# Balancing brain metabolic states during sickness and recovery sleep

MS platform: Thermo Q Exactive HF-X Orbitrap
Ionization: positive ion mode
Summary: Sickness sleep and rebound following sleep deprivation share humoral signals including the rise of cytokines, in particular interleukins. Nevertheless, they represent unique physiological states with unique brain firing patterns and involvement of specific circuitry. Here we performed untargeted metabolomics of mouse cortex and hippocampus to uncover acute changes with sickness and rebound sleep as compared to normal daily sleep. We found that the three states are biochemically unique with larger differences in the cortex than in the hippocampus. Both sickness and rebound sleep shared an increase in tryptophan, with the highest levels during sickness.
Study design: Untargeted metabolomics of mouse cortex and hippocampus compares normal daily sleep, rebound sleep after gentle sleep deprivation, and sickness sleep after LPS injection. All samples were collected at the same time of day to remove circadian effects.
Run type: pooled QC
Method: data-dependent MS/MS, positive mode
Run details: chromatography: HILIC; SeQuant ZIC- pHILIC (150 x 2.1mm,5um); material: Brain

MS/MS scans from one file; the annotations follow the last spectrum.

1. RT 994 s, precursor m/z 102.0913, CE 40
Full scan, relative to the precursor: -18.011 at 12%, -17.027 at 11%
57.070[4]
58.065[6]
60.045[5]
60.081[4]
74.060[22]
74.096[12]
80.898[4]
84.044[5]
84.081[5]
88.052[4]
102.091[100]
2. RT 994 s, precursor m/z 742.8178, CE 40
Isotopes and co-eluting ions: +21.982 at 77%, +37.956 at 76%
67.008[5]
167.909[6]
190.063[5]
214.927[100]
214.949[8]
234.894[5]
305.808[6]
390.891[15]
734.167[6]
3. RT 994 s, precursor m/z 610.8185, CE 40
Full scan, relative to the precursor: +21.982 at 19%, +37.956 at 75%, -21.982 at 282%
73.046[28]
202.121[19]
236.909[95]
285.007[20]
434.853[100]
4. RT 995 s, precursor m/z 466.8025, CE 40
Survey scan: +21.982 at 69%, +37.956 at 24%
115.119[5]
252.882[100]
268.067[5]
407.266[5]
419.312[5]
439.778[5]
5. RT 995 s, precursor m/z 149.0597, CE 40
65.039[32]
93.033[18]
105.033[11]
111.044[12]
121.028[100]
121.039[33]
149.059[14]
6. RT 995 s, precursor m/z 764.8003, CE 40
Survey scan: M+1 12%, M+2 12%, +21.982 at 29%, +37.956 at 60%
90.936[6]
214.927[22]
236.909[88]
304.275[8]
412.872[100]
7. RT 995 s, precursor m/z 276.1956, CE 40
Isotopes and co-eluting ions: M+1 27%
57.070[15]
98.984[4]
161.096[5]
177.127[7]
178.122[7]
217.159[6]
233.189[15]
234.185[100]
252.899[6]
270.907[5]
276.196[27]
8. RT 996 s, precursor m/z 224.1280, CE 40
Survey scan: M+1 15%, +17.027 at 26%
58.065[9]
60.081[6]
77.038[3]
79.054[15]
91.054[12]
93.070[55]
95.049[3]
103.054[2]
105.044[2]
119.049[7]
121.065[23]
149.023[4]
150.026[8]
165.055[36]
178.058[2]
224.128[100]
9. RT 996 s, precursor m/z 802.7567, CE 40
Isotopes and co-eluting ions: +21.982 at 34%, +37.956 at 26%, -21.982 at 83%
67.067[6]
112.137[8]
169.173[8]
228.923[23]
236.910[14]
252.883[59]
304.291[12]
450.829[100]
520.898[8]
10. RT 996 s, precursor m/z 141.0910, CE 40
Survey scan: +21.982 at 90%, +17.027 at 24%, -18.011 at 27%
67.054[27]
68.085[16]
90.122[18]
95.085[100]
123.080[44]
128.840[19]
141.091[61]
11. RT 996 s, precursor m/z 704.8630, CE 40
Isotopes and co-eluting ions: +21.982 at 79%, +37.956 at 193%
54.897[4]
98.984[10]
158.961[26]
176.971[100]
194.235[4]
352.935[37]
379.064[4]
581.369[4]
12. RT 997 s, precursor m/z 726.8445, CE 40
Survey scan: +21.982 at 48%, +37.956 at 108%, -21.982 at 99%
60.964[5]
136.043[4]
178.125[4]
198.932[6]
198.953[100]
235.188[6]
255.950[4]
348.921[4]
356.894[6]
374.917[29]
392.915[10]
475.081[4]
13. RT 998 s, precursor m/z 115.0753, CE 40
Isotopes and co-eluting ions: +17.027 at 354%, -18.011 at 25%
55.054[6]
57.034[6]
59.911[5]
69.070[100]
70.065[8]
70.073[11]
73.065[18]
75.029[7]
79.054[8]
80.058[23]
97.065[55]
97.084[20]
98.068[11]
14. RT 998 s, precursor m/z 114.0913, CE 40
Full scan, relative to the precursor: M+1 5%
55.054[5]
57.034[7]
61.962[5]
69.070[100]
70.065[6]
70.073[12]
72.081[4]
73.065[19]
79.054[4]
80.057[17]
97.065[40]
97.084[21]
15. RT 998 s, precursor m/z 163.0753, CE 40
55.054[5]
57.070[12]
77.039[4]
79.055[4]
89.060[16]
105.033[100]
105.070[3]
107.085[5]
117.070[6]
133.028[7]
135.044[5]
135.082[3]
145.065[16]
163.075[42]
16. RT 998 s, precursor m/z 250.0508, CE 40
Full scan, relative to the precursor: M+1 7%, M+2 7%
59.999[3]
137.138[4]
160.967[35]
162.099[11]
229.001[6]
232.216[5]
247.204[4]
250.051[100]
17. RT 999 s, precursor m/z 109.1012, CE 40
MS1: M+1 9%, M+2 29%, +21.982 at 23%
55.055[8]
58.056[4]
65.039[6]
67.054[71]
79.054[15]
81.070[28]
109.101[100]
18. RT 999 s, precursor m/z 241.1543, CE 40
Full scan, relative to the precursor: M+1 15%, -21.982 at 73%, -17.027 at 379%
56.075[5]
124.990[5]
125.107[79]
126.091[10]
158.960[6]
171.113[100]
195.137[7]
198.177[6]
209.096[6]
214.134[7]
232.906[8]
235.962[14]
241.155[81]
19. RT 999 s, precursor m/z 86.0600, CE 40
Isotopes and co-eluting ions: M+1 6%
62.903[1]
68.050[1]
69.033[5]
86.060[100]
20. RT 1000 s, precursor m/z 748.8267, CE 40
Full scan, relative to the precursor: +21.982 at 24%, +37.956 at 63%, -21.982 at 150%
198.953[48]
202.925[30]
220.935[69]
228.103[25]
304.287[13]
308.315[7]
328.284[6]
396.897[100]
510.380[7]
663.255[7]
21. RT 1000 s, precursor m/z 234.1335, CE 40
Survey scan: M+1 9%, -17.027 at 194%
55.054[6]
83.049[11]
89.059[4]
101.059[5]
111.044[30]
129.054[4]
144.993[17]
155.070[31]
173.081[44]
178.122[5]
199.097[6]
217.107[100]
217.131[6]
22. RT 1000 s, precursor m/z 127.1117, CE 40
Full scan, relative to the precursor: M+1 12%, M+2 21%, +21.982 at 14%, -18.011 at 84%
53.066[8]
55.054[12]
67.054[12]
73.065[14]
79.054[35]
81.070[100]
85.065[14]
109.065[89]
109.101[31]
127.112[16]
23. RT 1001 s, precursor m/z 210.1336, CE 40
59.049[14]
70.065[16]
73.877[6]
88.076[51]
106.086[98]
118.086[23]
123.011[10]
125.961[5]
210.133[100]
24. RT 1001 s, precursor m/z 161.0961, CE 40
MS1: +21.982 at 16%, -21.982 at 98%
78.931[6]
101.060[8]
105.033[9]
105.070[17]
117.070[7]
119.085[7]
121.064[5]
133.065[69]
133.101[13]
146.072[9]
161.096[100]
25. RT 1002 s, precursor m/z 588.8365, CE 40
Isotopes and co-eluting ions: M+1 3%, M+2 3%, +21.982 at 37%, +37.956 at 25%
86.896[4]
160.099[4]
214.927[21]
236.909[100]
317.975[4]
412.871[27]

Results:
1 (102.0913): Ion formula C5H12NO+; adduct and structure open. Class: Carboxylic acids and derivatives.
Assigned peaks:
57.070: C4H9+ (CH3NO lost)
58.065: C3H8N+ (C2H4O lost)
60.045: C2H6NO+ (C3H6 lost)
60.081: C3H10N+ (C2H2O lost)
74.060: C3H8NO+ (C2H4 lost)
74.096: C4H12N+ (CO lost)
84.081: C5H10N+ (H2O lost)
102.091: C5H12NO+ precursor
2 (742.8178): Unknown.
3 (610.8185): Unassigned.
4 (466.8025): Unknown.
5 (149.0597): Ion formula C9H9O2+; adduct and structure open. (p = 1.00).
Assigned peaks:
65.039: C5H5+ (C4H4O2 lost)
93.033: C6H5O+ (C3H4O lost)
105.033: C7H5O+ (C2H4O lost)
111.044: C6H7O2+ (C3H2 lost)
121.028: C7H5O2+ (C2H4 lost)
149.059: C9H9O2+ precursor
Candidates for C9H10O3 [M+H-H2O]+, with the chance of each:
Ethyl salicylate, CCOC(=O)c1ccccc1O: 20%
2-Ethoxybenzoic acid, CCOc1ccccc1C(=O)O: 3%
none of these: 77%
6 (764.8003): Unassigned.
7 (276.1956): Ion formula C17H26NO2+; adduct and structure open. (p = 0.93).
Assigned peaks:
57.070: C4H9+
161.096: C11H13O+ (C6H13NO lost)
177.127: C12H17O+ (C5H9NO lost)
178.122: C11H16NO+ (C6H10O lost)
217.159: C15H21O+ (C2H5NO lost)
233.189: C16H25O+ (HNCO lost)
234.185: C15H24NO+ (C2H2O lost)
276.196: C17H26NO2+ precursor
8 (224.1280): Ion formula C12H18NO3+; adduct and structure open.
Assigned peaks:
58.065: C3H8N+ (C9H10O3 lost)
60.081: C3H10N+ (C9H8O3 lost)
77.038: C6H5+ (C6H13NO3 lost)
79.054: C6H7+ (C6H11NO3 lost)
91.054: C7H7+ (C5H11NO3 lost)
93.070: C7H9+ (C5H9NO3 lost)
95.049: C6H7O+ (C6H11NO2 lost)
103.054: C8H7+ (C4H11NO3 lost)
119.049: C8H7O+ (C4H11NO2 lost)
121.065: C8H9O+ (C4H9NO2 lost)
165.055: C9H9O3+ (C3H9N lost)
224.128: C12H18NO3+ precursor
Candidates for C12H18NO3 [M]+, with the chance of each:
tyrosine betaine, C[N+](C)(C)C(Cc1ccc(O)cc1)C(=O)O: 10%
C[N+](C)(C)CC(OC(=O)O)c1ccccc1 (in silico): 5%
none of these: 85%
9 (802.7567): Unknown.
10 (141.0910): Ion formula C8H13O2+; adduct and structure open.
Assigned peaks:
67.054: C5H7+ (C3H6O2 lost)
95.085: C7H11+ (CH2O2 lost)
123.080: C8H11O+ (H2O lost)
141.091: C8H13O2+ precursor
11 (704.8630): Not annotated.
12 (726.8445): Not annotated.
13 (115.0753): Ion C6H11O2+, likely [M+H]+ of C6H10O2; structure open. Class: Lactones. (p = 0.99).
Assigned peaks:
55.054: C4H7+ (C2H4O2 lost)
57.034: C3H5O+ (C3H6O lost)
69.070: C5H9+ (CH2O2 lost)
73.065: C4H9O+ (C2H2O lost)
79.054: C6H7+ (2 H2O lost)
97.065: C6H9O+ (H2O lost)
Candidates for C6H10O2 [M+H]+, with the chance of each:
Caprolactone, O=C1CCCCCO1: 26%
Hexane-2,5-dione, CC(=O)CCC(C)=O: 4%
Gamma-Caprolactone, CCC1CCC(=O)O1: 4%
3,4-hexanedione, CCC(=O)C(=O)CC: 4%
none of these: 62%
14 (114.0913): Ion formula C6H12NO+; adduct and structure open.
Assigned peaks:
55.054: C4H7+ (C2H5NO lost)
57.034: C3H5O+ (C3H7N lost)
69.070: C5H9+ (CH3NO lost)
70.065: C4H8N+ (C2H4O lost)
72.081: C4H10N+ (C2H2O lost)
73.065: C4H9O+ (C2H3N lost)
79.054: C6H7+ (H2O + NH3 lost)
97.065: C6H9O+ (NH3 lost)
15 (163.0753): Ion formula C10H11O2+; adduct and structure open.
Assigned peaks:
55.054: C4H7+ (C6H4O2 lost)
105.033: C7H5O+ (C3H6O lost)
107.085: C8H11+ (C2O2 lost)
117.070: C9H9+ (CH2O2 lost)
133.028: C8H5O2+ (C2H6 lost)
135.044: C8H7O2+ (C2H4 lost)
145.065: C10H9O+ (H2O lost)
163.075: C10H11O2+ precursor
Candidates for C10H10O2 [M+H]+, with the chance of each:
Benzoylacetone, CC(=O)CC(=O)c1ccccc1: 18%
none of these: 82%
16 (250.0508): No confident match or formula.
17 (109.1012): Ion formula C8H13+; adduct and structure open. (p = 1.00).
Assigned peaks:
55.055: C4H7+ (C4H6 lost)
65.039: C5H5+ (C3H8 lost)
67.054: C5H7+ (C3H6 lost)
79.054: C6H7+ (C2H6 lost)
81.070: C6H9+ (C2H4 lost)
109.101: C8H13+ precursor
18 (241.1543): Ion formula C12H21N2O3+; adduct and structure open. Class: Carboxylic acids and derivatives.
Assigned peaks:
125.107: C7H13N2+ (C5H8O3 lost)
126.091: C7H12NO+ (C5H9NO2 lost)
171.113: C8H15N2O2+ (C4H6O lost)
241.155: C12H21N2O3+ precursor
19 (86.0600): Ion C4H8NO+, likely [M+H]+ of C4H7NO; structure open. (p = 0.90).
Assigned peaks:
68.050: C4H6N+ (H2O lost)
69.033: C4H5O+ (NH3 lost)
86.060: C4H8NO+ precursor
20 (748.8267): Unassigned.
21 (234.1335): Ion formula C10H20NO5+; adduct and structure open. (p = 1.00).
Assigned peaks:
55.054: C4H7+ (C6H13NO5 lost)
83.049: C5H7O+ (C5H13NO4 lost)
101.059: C5H9O2+ (C5H11NO3 lost)
111.044: C6H7O2+ (C4H13NO3 lost)
155.070: C8H11O3+ (C2H9NO2 lost)
173.081: C8H13O4+ (C2H7NO lost)
199.097: C10H15O4+ (H2O + NH3 lost)
217.107: C10H17O5+ (NH3 lost)
22 (127.1117): Ion C8H15O+, likely [M+H]+ of C8H14O; structure open. (p = 0.93).
Assigned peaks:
55.054: C4H7+ (C4H8O lost)
67.054: C5H7+ (C3H8O lost)
73.065: C4H9O+ (C4H6 lost)
79.054: C6H7+ (C2H8O lost)
81.070: C6H9+ (C2H6O lost)
85.065: C5H9O+ (C3H6 lost)
109.101: C8H13+ (H2O lost)
127.112: C8H15O+ precursor
23 (210.1336): Ion formula C8H20NO5+; adduct and structure open. (p = 1.00).
Assigned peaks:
59.049: C3H7O+ (C5H13NO4 lost)
70.065: C4H8N+ (C4H12O5 lost)
88.076: C4H10NO+ (C4H10O4 lost)
106.086: C4H12NO2+ (C4H8O3 lost)
118.086: C5H12NO2+ (C3H8O3 lost)
210.133: C8H20NO5+ precursor
24 (161.0961): Ion formula C11H13O+; adduct and structure open.
Assigned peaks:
105.033: C7H5O+ (C4H8 lost)
105.070: C8H9+ (C3H4O lost)
117.070: C9H9+ (C2H4O lost)
119.085: C9H11+ (C2H2O lost)
121.064: C8H9O+ (C3H4 lost)
133.065: C9H9O+ (C2H4 lost)
133.101: C10H13+ (CO lost)
146.072: C10H10O+•
161.096: C11H13O+ precursor
25 (588.8365): Not annotated.
